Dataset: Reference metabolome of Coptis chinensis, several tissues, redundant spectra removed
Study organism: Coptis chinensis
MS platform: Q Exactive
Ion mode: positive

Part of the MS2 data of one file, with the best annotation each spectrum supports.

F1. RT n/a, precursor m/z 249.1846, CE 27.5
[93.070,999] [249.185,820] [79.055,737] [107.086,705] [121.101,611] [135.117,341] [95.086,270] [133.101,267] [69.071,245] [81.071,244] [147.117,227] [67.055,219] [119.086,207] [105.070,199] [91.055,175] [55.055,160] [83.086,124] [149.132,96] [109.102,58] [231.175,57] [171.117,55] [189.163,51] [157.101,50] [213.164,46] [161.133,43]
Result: Ion formula C16H25O2+; adduct and structure open.
Assigned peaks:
55.055 C4H7+
67.055 C5H7+
69.071 C5H9+
79.055 C6H7+
81.071 C6H9+
83.086 C6H11+
91.055 C7H7+
93.070 C7H9+
95.086 C7H11+
105.070 C8H9+
107.086 C8H11+
109.102 C8H13+
119.086 C9H11+
121.101 C9H13+
133.101 C10H13+
135.117 C10H15+
147.117 C11H15+
149.132 C11H17+
161.133 C12H17+ (loss of C4H8O2)
171.117 C13H15+ (loss of C3H10O2)
189.163 C14H21+ (loss of C2H4O2)
213.164 C16H21+ (loss of 2 H2O)
231.175 C16H23O+ (loss of H2O)
249.185 C16H25O2+ precursor

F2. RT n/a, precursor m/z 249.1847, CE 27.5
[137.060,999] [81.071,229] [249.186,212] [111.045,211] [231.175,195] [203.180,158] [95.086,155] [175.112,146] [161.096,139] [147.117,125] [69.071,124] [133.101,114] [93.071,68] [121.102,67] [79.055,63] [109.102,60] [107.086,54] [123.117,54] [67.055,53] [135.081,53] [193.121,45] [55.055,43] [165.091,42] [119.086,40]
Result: Ion formula C16H25O2+; adduct and structure open.
Assigned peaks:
55.055 C4H7+
67.055 C5H7+
69.071 C5H9+
79.055 C6H7+
81.071 C6H9+
93.071 C7H9+
95.086 C7H11+
107.086 C8H11+
109.102 C8H13+
111.045 C6H7O2+
119.086 C9H11+
121.102 C9H13+
123.117 C9H15+
133.101 C10H13+
135.081 C9H11O+
137.060 C8H9O2+
147.117 C11H15+
161.096 C11H13O+ (loss of C5H12O)
165.091 C10H13O2+ (loss of C6H12)
175.112 C12H15O+ (loss of C4H10O)
203.180 C15H23+ (loss of CH2O2)
231.175 C16H23O+ (loss of H2O)
249.186 C16H25O2+ precursor

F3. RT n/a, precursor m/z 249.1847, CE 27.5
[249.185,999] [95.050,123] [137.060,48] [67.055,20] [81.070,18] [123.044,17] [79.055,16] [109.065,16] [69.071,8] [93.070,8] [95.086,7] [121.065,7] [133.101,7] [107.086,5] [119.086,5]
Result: Ion formula C16H25O2+; adduct and structure open.
Assigned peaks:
67.055 C5H7+
69.071 C5H9+
79.055 C6H7+
81.070 C6H9+
93.070 C7H9+
95.050 C6H7O+
95.086 C7H11+
107.086 C8H11+
109.065 C7H9O+
119.086 C9H11+
121.065 C8H9O+
123.044 C7H7O2+
133.101 C10H13+
137.060 C8H9O2+
249.185 C16H25O2+ precursor

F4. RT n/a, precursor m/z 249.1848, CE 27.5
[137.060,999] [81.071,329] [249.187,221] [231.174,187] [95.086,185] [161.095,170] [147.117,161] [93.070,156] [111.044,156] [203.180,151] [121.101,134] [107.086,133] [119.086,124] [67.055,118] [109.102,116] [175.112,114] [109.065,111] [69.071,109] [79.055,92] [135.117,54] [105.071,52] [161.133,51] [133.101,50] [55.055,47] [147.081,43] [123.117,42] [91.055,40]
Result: Ion formula C16H25O2+; adduct and structure open.
Assigned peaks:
55.055 C4H7+
67.055 C5H7+
69.071 C5H9+
79.055 C6H7+
81.071 C6H9+
91.055 C7H7+
93.070 C7H9+
95.086 C7H11+
105.071 C8H9+
107.086 C8H11+
109.065 C7H9O+
109.102 C8H13+
111.044 C6H7O2+
119.086 C9H11+
121.101 C9H13+
123.117 C9H15+
133.101 C10H13+
135.117 C10H15+
137.060 C8H9O2+
147.081 C10H11O+
147.117 C11H15+
161.095 C11H13O+ (loss of C5H12O)
161.133 C12H17+ (loss of C4H8O2)
175.112 C12H15O+ (loss of C4H10O)
203.180 C15H23+ (loss of CH2O2)
231.174 C16H23O+ (loss of H2O)
249.187 C16H25O2+ precursor

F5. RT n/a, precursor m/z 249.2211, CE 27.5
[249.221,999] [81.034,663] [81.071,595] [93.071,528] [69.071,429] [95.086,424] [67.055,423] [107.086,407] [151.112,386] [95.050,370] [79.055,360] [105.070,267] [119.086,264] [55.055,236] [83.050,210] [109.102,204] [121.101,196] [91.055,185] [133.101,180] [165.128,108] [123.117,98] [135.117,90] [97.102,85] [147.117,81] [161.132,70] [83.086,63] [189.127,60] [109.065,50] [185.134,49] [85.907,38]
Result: Ion formula C17H29O+; adduct and structure open.
Assigned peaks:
55.055 C4H7+
67.055 C5H7+
69.071 C5H9+
79.055 C6H7+
81.034 C5H5O+
81.071 C6H9+
83.050 C5H7O+
83.086 C6H11+
91.055 C7H7+
93.071 C7H9+
95.050 C6H7O+
95.086 C7H11+
97.102 C7H13+
105.070 C8H9+
107.086 C8H11+
109.065 C7H9O+
109.102 C8H13+
119.086 C9H11+
121.101 C9H13+
123.117 C9H15+
133.101 C10H13+
135.117 C10H15+
147.117 C11H15+
151.112 C10H15O+ (loss of C7H14)
161.132 C12H17+ (loss of C5H12O)
165.128 C11H17O+ (loss of C6H12)
249.221 C17H29O+ precursor

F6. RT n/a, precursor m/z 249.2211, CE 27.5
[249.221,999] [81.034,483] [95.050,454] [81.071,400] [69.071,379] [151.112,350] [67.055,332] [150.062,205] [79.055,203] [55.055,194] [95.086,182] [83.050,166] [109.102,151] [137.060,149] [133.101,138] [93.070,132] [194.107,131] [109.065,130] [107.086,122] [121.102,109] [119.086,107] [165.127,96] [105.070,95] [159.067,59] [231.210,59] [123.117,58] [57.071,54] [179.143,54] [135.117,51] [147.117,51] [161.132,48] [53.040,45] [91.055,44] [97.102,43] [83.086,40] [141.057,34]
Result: Ion formula C17H29O+; adduct and structure open.
Assigned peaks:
53.040 C4H5+
55.055 C4H7+
57.071 C4H9+
67.055 C5H7+
69.071 C5H9+
79.055 C6H7+
81.034 C5H5O+
81.071 C6H9+
83.050 C5H7O+
83.086 C6H11+
91.055 C7H7+
93.070 C7H9+
95.050 C6H7O+
95.086 C7H11+
97.102 C7H13+
105.070 C8H9+
107.086 C8H11+
109.065 C7H9O+
109.102 C8H13+
119.086 C9H11+
121.102 C9H13+
123.117 C9H15+
133.101 C10H13+
135.117 C10H15+
147.117 C11H15+
151.112 C10H15O+ (loss of C7H14)
161.132 C12H17+ (loss of C5H12O)
165.127 C11H17O+ (loss of C6H12)
179.143 C12H19O+ (loss of C5H10)
231.210 C17H27+ (loss of H2O)
249.221 C17H29O+ precursor

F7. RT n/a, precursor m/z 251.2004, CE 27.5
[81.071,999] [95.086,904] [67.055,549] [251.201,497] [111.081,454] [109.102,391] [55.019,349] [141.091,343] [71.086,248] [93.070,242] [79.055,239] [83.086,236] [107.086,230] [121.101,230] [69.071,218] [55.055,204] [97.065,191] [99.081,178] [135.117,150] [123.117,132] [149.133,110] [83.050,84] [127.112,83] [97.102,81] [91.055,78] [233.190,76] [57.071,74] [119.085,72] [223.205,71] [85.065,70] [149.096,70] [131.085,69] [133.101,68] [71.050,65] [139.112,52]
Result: Ion formula C16H27O2+; adduct and structure open. Likely class: Fatty Acyls.
Assigned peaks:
55.019 C3H3O+
55.055 C4H7+
57.071 C4H9+
67.055 C5H7+
69.071 C5H9+
71.050 C4H7O+
71.086 C5H11+
79.055 C6H7+
81.071 C6H9+
83.050 C5H7O+
83.086 C6H11+
85.065 C5H9O+
91.055 C7H7+
93.070 C7H9+
95.086 C7H11+
97.065 C6H9O+
97.102 C7H13+
99.081 C6H11O+
107.086 C8H11+
109.102 C8H13+
111.081 C7H11O+
119.085 C9H11+
121.101 C9H13+
123.117 C9H15+
127.112 C8H15O+
131.085 C10H11+
133.101 C10H13+
135.117 C10H15+
139.112 C9H15O+
141.091 C8H13O2+
149.096 C10H13O+
149.133 C11H17+
223.205 C15H27O+ (loss of CO)
233.190 C16H25O+ (loss of H2O)
251.201 C16H27O2+ precursor

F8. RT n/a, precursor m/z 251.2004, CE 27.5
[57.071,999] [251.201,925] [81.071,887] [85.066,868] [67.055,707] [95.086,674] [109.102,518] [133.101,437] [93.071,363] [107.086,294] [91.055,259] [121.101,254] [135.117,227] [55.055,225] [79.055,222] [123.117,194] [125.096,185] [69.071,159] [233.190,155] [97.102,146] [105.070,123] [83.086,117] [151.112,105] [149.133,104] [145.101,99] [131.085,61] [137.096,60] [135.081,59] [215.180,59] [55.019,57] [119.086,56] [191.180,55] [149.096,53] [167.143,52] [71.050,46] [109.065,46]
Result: Ion formula C16H27O2+; adduct and structure open.
Assigned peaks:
55.019 C3H3O+
55.055 C4H7+
57.071 C4H9+
67.055 C5H7+
69.071 C5H9+
71.050 C4H7O+
79.055 C6H7+
81.071 C6H9+
83.086 C6H11+
85.066 C5H9O+
91.055 C7H7+
93.071 C7H9+
95.086 C7H11+
97.102 C7H13+
105.070 C8H9+
107.086 C8H11+
109.065 C7H9O+
109.102 C8H13+
119.086 C9H11+
121.101 C9H13+
123.117 C9H15+
125.096 C8H13O+
131.085 C10H11+
133.101 C10H13+
135.081 C9H11O+
135.117 C10H15+
137.096 C9H13O+
149.096 C10H13O+
149.133 C11H17+
151.112 C10H15O+
167.143 C11H19O+ (loss of C5H8O)
191.180 C14H23+ (loss of C2H4O2)
215.180 C16H23+ (loss of 2 H2O)
233.190 C16H25O+ (loss of H2O)
251.201 C16H27O2+ precursor

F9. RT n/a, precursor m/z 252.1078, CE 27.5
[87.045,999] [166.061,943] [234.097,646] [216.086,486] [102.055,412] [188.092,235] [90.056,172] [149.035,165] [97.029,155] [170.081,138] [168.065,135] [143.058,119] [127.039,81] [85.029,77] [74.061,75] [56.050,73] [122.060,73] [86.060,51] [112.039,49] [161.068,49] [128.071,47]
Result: C9H18NO7+; most likely C9H17NO7 as [M+H]+. No structure assigned. Likely class: Carboxylic acids and derivatives.
Assigned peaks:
56.050 C3H6N+
74.061 C3H8NO+
85.029 C4H5O2+
86.060 C4H8NO+
87.045 C4H7O2+
90.056 C3H8NO2+
97.029 C5H5O2+
102.055 C4H8NO2+
112.039 C5H6NO2+
122.060 C7H8NO+
127.039 C6H7O3+
128.071 C6H10NO2+
170.081 C8H12NO3+ (loss of CH6O4)
188.092 C8H14NO4+ (loss of CH2O2 + H2O)
216.086 C9H14NO5+ (loss of 2 H2O)
234.097 C9H16NO6+ (loss of H2O)

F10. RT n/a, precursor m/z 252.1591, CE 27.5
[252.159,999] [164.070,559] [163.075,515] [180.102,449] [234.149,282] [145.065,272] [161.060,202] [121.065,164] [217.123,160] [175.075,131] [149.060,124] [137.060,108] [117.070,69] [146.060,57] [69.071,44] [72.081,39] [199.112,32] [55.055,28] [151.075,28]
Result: C14H22NO3+; most likely C14H21NO3 as [M+H]+. No structure assigned.
Chance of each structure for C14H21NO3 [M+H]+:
0.11 CC(C)C(O)CC1NCCc2cc(O)c(O)cc21 (in silico)
0.03 1-(aminomethyl)-3-butyl-3,4-dihydro-1H-isochromene-5,6-diol, CCCCC1Cc2c(ccc(O)c2O)C(CN)O1
0.03 CCCC(O)CC1NCCc2cc(O)c(O)cc21 (in silico)
0.83 other
Assigned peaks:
55.055 C4H7+
69.071 C5H9+
72.081 C4H10N+
117.070 C9H9+
121.065 C8H9O+
137.060 C8H9O2+
149.060 C9H9O2+
151.075 C9H11O2+
163.075 C10H11O2+ (loss of C4H11NO)
164.070 C9H10NO2+ (loss of C5H12O)
175.075 C11H11O2+ (loss of C3H11NO)
180.102 C10H14NO2+ (loss of C4H8O)
199.112 C14H15O+ (loss of 2 H2O + NH3)
217.123 C14H17O2+ (loss of H2O + NH3)
234.149 C14H20NO2+ (loss of H2O)
252.159 C14H22NO3+ precursor

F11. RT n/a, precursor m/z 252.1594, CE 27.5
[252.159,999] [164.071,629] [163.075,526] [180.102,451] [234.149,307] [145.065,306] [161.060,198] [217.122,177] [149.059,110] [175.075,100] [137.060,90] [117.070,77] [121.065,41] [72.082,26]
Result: C14H22NO3+; most likely C14H21NO3 as [M+H]+. No structure assigned.
Chance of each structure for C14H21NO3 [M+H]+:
0.11 CC(C)C(O)CC1NCCc2cc(O)c(O)cc21 (in silico)
0.03 1-(aminomethyl)-3-butyl-3,4-dihydro-1H-isochromene-5,6-diol, CCCCC1Cc2c(ccc(O)c2O)C(CN)O1
0.03 CCCC(O)CC1NCCc2cc(O)c(O)cc21 (in silico)
0.83 other
Assigned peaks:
72.082 C4H10N+
117.070 C9H9+
121.065 C8H9O+
137.060 C8H9O2+
149.059 C9H9O2+
163.075 C10H11O2+ (loss of C4H11NO)
164.071 C9H10NO2+ (loss of C5H12O)
175.075 C11H11O2+ (loss of C3H11NO)
180.102 C10H14NO2+ (loss of C4H8O)
217.122 C14H17O2+ (loss of H2O + NH3)
234.149 C14H20NO2+ (loss of H2O)
252.159 C14H22NO3+ precursor

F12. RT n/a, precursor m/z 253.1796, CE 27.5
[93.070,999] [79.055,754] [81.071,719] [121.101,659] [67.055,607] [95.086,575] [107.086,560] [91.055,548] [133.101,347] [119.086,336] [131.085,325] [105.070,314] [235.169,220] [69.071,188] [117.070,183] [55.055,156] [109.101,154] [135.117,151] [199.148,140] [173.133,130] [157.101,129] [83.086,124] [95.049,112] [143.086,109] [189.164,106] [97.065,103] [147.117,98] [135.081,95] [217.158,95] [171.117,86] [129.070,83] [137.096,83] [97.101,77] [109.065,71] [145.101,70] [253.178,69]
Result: Ion formula C15H25O3+; adduct and structure open.
Assigned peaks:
55.055 C4H7+
67.055 C5H7+
69.071 C5H9+
79.055 C6H7+
81.071 C6H9+
83.086 C6H11+
91.055 C7H7+
93.070 C7H9+
95.049 C6H7O+
95.086 C7H11+
97.065 C6H9O+
97.101 C7H13+
105.070 C8H9+
107.086 C8H11+
109.065 C7H9O+
109.101 C8H13+
117.070 C9H9+
119.086 C9H11+
121.101 C9H13+
129.070 C10H9+
131.085 C10H11+
133.101 C10H13+
135.081 C9H11O+
135.117 C10H15+
137.096 C9H13O+
147.117 C11H15+
157.101 C12H13+ (loss of C3H12O3)
171.117 C13H15+ (loss of C2H10O3)
173.133 C13H17+ (loss of C2H8O3)
189.164 C14H21+ (loss of CH2O2 + H2O)
199.148 C15H19+ (loss of 3 H2O)
217.158 C15H21O+ (loss of 2 H2O)
235.169 C15H23O2+ (loss of H2O)
253.178 C15H25O3+ precursor

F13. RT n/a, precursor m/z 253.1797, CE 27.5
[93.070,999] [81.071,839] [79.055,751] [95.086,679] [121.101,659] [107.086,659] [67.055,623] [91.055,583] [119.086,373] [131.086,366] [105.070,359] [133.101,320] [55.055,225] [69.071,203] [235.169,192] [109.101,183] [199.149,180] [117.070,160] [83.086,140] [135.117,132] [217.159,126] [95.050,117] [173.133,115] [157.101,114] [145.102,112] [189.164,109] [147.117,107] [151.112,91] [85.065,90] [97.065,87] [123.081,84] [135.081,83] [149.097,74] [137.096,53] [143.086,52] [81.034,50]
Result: Ion formula C15H25O3+; adduct and structure open.
Assigned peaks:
55.055 C4H7+
67.055 C5H7+
69.071 C5H9+
79.055 C6H7+
81.034 C5H5O+
81.071 C6H9+
83.086 C6H11+
85.065 C5H9O+
91.055 C7H7+
93.070 C7H9+
95.050 C6H7O+
95.086 C7H11+
97.065 C6H9O+
105.070 C8H9+
107.086 C8H11+
109.101 C8H13+
117.070 C9H9+
119.086 C9H11+
121.101 C9H13+
123.081 C8H11O+
131.086 C10H11+
133.101 C10H13+
135.081 C9H11O+
135.117 C10H15+
137.096 C9H13O+
147.117 C11H15+
149.097 C10H13O+
151.112 C10H15O+
157.101 C12H13+ (loss of C3H12O3)
173.133 C13H17+ (loss of C2H8O3)
189.164 C14H21+ (loss of CH2O2 + H2O)
199.149 C15H19+ (loss of 3 H2O)
217.159 C15H21O+ (loss of 2 H2O)
235.169 C15H23O2+ (loss of H2O)

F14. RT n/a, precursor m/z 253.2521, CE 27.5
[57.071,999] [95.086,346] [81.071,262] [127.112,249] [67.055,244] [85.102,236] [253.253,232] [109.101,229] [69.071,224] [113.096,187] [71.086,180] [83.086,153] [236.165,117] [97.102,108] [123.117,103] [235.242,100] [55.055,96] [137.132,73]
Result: Ion formula C17H33O+; adduct and structure open.
Assigned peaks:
55.055 C4H7+
57.071 C4H9+
67.055 C5H7+
69.071 C5H9+
71.086 C5H11+
81.071 C6H9+
83.086 C6H11+
85.102 C6H13+
95.086 C7H11+
97.102 C7H13+
109.101 C8H13+
113.096 C7H13O+
123.117 C9H15+
127.112 C8H15O+
137.132 C10H17+
235.242 C17H31+ (loss of H2O)
253.253 C17H33O+ precursor

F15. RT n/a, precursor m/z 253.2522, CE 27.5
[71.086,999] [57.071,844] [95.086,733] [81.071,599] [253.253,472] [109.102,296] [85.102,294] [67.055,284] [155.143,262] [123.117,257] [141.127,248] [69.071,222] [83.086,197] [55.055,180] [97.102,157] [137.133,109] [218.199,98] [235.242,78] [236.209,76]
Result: Ion formula C17H33O+; adduct and structure open. Likely class: Fatty Acyls.
Assigned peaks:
55.055 C4H7+
57.071 C4H9+
67.055 C5H7+
69.071 C5H9+
71.086 C5H11+
81.071 C6H9+
83.086 C6H11+
85.102 C6H13+
95.086 C7H11+
97.102 C7H13+
109.102 C8H13+
123.117 C9H15+
137.133 C10H17+
141.127 C9H17O+
155.143 C10H19O+ (loss of C7H14)
235.242 C17H31+ (loss of H2O)
253.253 C17H33O+ precursor

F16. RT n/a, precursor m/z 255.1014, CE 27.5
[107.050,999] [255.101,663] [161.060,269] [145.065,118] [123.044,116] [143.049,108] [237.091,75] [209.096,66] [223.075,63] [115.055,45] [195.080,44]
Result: C16H15O3+; most likely C16H14O3 as [M+H]+. No structure assigned.
Assigned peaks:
107.050 C7H7O+
115.055 C9H7+
123.044 C7H7O2+
143.049 C10H7O+
145.065 C10H9O+
161.060 C10H9O2+ (loss of C6H6O)
195.080 C14H11O+ (loss of C2H4O2)
209.096 C15H13O+ (loss of CH2O2)
223.075 C15H11O2+ (loss of CH4O)
237.091 C16H13O2+ (loss of H2O)
255.101 C16H15O3+ precursor

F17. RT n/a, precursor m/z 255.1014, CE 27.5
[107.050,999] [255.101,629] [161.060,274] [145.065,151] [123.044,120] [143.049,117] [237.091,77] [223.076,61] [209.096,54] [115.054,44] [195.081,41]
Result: Ion formula C16H15O3+; adduct and structure open.
Assigned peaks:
107.050 C7H7O+
115.054 C9H7+
123.044 C7H7O2+
143.049 C10H7O+
145.065 C10H9O+
161.060 C10H9O2+ (loss of C6H6O)
195.081 C14H11O+ (loss of C2H4O2)
209.096 C15H13O+ (loss of CH2O2)
223.076 C15H11O2+ (loss of CH4O)
237.091 C16H13O2+ (loss of H2O)
255.101 C16H15O3+ precursor

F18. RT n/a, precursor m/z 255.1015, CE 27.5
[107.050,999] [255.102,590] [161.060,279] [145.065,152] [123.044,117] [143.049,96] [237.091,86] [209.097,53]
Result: C16H15O3+; most likely C16H14O3 as [M+H]+. No structure assigned.
Assigned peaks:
107.050 C7H7O+
123.044 C7H7O2+
143.049 C10H7O+
145.065 C10H9O+
161.060 C10H9O2+ (loss of C6H6O)
209.097 C15H13O+ (loss of CH2O2)
237.091 C16H13O2+ (loss of H2O)
255.102 C16H15O3+ precursor
